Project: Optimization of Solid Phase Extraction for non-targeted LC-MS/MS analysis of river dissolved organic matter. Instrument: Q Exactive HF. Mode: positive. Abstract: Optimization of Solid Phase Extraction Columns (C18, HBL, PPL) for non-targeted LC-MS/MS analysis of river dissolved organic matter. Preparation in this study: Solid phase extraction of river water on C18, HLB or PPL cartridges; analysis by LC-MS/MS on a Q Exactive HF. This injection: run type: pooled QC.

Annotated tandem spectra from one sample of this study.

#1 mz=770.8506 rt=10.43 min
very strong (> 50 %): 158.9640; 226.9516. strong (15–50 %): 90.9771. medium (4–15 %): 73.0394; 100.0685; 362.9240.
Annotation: No annotation.

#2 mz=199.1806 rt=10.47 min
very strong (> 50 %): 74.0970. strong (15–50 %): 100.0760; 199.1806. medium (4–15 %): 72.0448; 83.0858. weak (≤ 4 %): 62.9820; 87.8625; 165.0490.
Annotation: C11H23N2O+; most likely C11H22N2O as [M+H]+. No structure assigned. (p = 0.96).
Possible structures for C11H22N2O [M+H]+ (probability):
  3-cyclohexyl-1,1-diethylurea, CCN(CC)C(=O)NC1CCCCC1, p=20%
  none of these, p=80%
Peak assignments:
  72.0448 C3H6NO+
  74.0970 C4H12N+
  83.0858 C6H11+
  100.0760 C5H10NO+
  199.1806 C11H23N2O+ (precursor)

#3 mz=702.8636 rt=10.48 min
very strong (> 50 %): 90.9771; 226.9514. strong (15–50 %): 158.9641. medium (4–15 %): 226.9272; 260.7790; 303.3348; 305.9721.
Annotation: Unassigned.

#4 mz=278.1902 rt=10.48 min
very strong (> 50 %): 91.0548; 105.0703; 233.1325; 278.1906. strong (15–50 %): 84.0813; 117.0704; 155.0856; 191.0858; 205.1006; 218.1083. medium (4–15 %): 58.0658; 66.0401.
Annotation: [M+H]+, C20H23N, CN(C)CCC=C1c2ccccc2CCc2ccccc21, Amitriptyline [level 2] Stereochemistry is not determined.
Peak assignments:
  58.0658 C3H8N+ dimethyliminium
  84.0813 C5H10N+
  91.0548 C7H7+ benzyl/tropylium
  105.0703 C8H9+
  117.0704 C9H9+
  155.0856 C12H11+
  191.0858 C15H11+
  205.1006 C16H13+
  218.1083 C17H14+•
  233.1325 C18H17+
  278.1906 C20H24N+ (precursor)

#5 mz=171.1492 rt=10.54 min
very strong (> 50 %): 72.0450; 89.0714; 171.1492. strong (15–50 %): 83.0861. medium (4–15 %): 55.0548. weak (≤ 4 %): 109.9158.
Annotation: C9H19N2O+; most likely C9H18N2O as [M+H]+. No structure assigned. (p = 0.91).
Possible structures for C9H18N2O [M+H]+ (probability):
  3-Cyclohexyl-1,1-dimethylurea, CN(C)C(=O)NC1CCCCC1, p=24%
  none of these, p=76%
Peak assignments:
  55.0548 C4H7+
  72.0450 C3H6NO+
  83.0861 C6H11+
  89.0714 C3H9N2O+
  171.1492 C9H19N2O+ (precursor)

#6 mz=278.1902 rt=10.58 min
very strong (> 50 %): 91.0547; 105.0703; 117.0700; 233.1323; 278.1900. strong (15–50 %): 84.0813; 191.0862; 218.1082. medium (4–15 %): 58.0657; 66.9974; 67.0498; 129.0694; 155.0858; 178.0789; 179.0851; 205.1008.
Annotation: Neutral formula C20H23N ([M+H]+); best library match Amitriptyline, SMILES CN(C)CCC=C1c2ccccc2CCc2ccccc21. Compound class: Benzenoids / Dibenzocycloheptenes.
Peak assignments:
  58.0657 C3H8N+ dimethyliminium
  84.0813 C5H10N+
  91.0547 C7H7+ benzyl/tropylium
  105.0703 C8H9+
  117.0700 C9H9+
  129.0694 C10H9+
  155.0858 C12H11+
  179.0851 C14H11+
  191.0862 C15H11+
  205.1008 C16H13+
  233.1323 C18H17+
  278.1900 C20H24N+ (precursor)

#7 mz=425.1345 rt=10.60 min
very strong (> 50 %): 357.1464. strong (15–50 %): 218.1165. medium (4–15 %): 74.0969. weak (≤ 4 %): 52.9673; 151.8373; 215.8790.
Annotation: Unknown.

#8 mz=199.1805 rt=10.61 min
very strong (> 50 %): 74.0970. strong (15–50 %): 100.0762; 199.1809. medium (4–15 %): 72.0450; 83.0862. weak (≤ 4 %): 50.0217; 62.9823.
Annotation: C11H23N2O+; most likely C11H22N2O as [M+H]+. No structure assigned. (p = 0.96).
Possible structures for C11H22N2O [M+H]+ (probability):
  3-cyclohexyl-1,1-diethylurea, CCN(CC)C(=O)NC1CCCCC1, p=20%
  none of these, p=80%
Peak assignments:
  72.0450 C3H6NO+
  74.0970 C4H12N+
  83.0862 C6H11+
  100.0762 C5H10NO+
  199.1809 C11H23N2O+ (precursor)

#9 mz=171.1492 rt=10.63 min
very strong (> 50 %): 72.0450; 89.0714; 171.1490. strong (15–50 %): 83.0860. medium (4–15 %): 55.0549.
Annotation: C9H19N2O+; most likely C9H18N2O as [M+H]+. No structure assigned. (p = 0.91).
Possible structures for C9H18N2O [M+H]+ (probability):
  3-Cyclohexyl-1,1-dimethylurea, CN(C)C(=O)NC1CCCCC1, p=24%
  none of these, p=76%
Peak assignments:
  55.0549 C4H7+
  72.0450 C3H6NO+
  83.0860 C6H11+
  89.0714 C3H9N2O+
  171.1490 C9H19N2O+ (precursor)

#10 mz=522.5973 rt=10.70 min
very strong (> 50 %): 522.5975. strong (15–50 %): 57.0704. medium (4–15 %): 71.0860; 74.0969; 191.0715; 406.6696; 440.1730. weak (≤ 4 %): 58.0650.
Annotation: Ion formula C36H76N+; adduct and structure open. (p = 1.00).
Peak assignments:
  57.0704 C4H9+
  58.0650 C3H8N+
  71.0860 C5H11+
  74.0969 C4H12N+
  522.5975 C36H76N+ (precursor)

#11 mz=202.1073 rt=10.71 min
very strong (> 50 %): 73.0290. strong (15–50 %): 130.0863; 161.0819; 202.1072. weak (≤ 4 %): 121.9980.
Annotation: Ion formula C9H16NO4+; adduct and structure open. Likely class: Carboxylic acids and derivatives. (p = 0.99).
Peak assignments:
  73.0290 C3H5O2+
  130.0863 C6H12NO2+
  161.0819 C7H13O4+
  202.1072 C9H16NO4+ (precursor)

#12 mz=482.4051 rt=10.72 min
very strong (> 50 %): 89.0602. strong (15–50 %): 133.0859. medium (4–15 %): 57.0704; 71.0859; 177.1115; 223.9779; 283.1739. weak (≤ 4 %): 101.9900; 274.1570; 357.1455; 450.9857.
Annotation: C25H56NO7+; most likely C25H52O7 as [M+NH4]+. No structure assigned. Likely class: Organooxygen compounds. (p = 0.90).
Possible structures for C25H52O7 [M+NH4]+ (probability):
  CCCCCCCCCCCCCOCCOCCOCCOCCOCCOCCO, p=28%
  CCCCCCCCCCCC(C)OCCOCCOCCOCCOCCOCCO (in silico), p=6%
  none of these, p=66%
Peak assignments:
  57.0704 C4H9+
  71.0859 C5H11+
